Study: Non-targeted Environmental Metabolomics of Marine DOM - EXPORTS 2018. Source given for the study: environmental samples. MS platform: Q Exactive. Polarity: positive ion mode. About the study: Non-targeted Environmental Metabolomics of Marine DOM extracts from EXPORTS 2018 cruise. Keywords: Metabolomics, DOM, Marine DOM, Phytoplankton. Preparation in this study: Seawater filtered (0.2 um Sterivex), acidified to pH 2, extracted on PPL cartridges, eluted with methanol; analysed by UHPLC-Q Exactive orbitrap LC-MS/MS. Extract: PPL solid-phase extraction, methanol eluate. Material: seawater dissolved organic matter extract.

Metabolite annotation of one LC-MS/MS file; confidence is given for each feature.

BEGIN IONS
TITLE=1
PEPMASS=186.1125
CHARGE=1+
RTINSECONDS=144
85.065 10 C5H9O+
93.070 6 C7H9+ (C2H7NO3 lost)
111.080 59 C7H11O+ (C2H5NO2 lost)
113.060 6 C6H9O2+ (C3H7NO lost)
126.055 7 C6H8NO2+ (C3H8O lost)
126.091 10 C7H12NO+ (C2H4O2 lost)
137.060 18 C8H9O2+ (CH7NO lost)
155.070 16 C8H11O3+ (CH5N lost)
168.102 92 C9H14NO2+ (H2O lost)
186.113 100 precursor
END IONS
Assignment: Composition C9H16NO3+; not identified further. Confidence 1.00.

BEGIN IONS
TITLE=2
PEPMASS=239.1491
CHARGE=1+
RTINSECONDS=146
89.060 100 C4H9O2+
107.070 3
133.086 44 C6H13O3+
151.097 3
177.112 4 C8H17O4+ (C2H6O2 lost)
195.124 3
239.147 10 precursor
END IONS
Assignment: Composition C10H23O6+; not identified further. Likely class: Organooxygen compounds. Confidence 1.00.

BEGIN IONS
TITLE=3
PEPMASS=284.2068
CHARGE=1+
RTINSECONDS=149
89.060 56 C4H9O2+
133.086 50 C6H13O3+
151.097 5 C6H15O4+
177.112 8
195.123 4
220.097 4
238.106 4
239.149 100 C10H23O6+ (C2H7N lost)
266.103 7
267.135 5
END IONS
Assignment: Ion C12H30NO6+, likely [M+NH4]+ of C12H26O6; structure open. Likely class: Organooxygen compounds. Confidence 0.92.
Possible structures for C12H26O6 [M+NH4]+ (probability): 3,6,9,12,15-Pentaoxaheptadecan-1-ol, CCOCCOCCOCCOCCOCCO 41% | none of these 59%

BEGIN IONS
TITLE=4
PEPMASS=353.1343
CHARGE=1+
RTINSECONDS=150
289.113 11
291.134 8 C15H19N2O4+ (CH2O3 lost)
293.113 8 C14H17N2O5+ (C2H4O2 lost)
307.128 14 C15H19N2O5+ (CH2O2 lost)
317.111 14
321.108 10 C15H17N2O6+ (CH4O lost)
335.123 49 C16H19N2O6+ (H2O lost)
335.161 10
336.110 12
353.134 100 precursor
END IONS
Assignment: Ion formula probably C16H21N2O7+. Confidence 0.60.

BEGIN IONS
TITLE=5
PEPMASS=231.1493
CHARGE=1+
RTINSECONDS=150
111.044 2
113.060 2
121.064 2 C8H9O+
125.060 2
186.128 4 C13H16N+ (CH3NO lost)
188.144 7 C13H18N+ (HNCO lost)
202.123 3 C13H16NO+ (CH3N lost)
203.155 2 C13H19N2+ (CO lost)
214.123 11 C14H16NO+ (NH3 lost)
231.150 100 precursor
END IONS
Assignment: Composition C14H19N2O+; not identified further. Confidence 0.96.

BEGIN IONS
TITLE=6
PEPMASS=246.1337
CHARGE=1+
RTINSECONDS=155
97.065 4
98.060 4 C5H8NO+
110.060 13 C6H8NO+
124.076 5 C7H10NO+
125.060 100 C7H9O2+
128.070 3
142.086 29 C7H12NO2+
152.071 21 C8H10NO2+ (C3H10O3 lost)
184.097 43 C9H14NO3+ (C2H6O2 lost)
196.097 3
END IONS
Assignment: Composition C11H20NO5+; not identified further. Confidence 0.99.

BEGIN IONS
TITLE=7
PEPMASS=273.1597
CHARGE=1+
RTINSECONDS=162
225.103 5 C14H13N2O+ (C2H8O lost)
226.110 43 C14H14N2O+•
227.118 8 C14H15N2O+ (C2H6O lost)
239.118 3
240.126 51 C15H16N2O+•
244.121 4
255.149 82 C16H19N2O+ (H2O lost)
256.133 3
273.160 100 precursor
END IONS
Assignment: Ion C16H21N2O2+, likely [M+H]+ of C16H20N2O2; structure open. Confidence 0.95.

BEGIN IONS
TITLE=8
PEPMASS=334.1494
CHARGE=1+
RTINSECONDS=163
83.049 55 C5H7O+
86.060 100
110.060 28
111.044 62 C6H7O2+
125.060 90 C7H9O2+
128.071 76
142.086 55
152.071 22 C8H10NO2+
184.097 55 C9H14NO3+
202.107 60 C9H16NO4+
END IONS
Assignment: Composition C14H24NO8+; not identified further. Confidence 0.91.
